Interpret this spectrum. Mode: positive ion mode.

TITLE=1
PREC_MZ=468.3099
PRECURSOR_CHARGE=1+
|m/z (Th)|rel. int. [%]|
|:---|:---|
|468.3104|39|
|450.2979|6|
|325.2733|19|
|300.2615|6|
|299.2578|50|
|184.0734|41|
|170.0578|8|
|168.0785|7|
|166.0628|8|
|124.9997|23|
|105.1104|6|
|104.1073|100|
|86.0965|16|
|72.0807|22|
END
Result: Lipid: LPC 14:0 (C22H46NO7P, [M+H]+). tR 9.1 min.
Fragment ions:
- 72.0807 C4H10N+
- 86.0965 C5H12N+
- 104.1073 C5H14NO+
- 124.9997 C2H6O4P+
- 166.0628 C5H13NO3P+
- 168.0785 C5H15NO3P+
- 170.0578 C4H13NO4P+
- 184.0734 C5H15NO4P+
- 299.2578 C18H35O3+
- 325.2733 C20H37O3+
- 450.2979 C22H45NO6P+ (H2O lost)
- 468.3104 C22H47NO7P+ (precursor)

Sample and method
Organism or sample type: Suberea (sponge)
Setting: Solomon Islands
Extract: dichloromethane-methanol (1:1)
Method: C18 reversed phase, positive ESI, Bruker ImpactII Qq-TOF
Material: frozen sponge tissue
Project: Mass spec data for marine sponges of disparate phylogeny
Tags: Marine sponge, Natural products
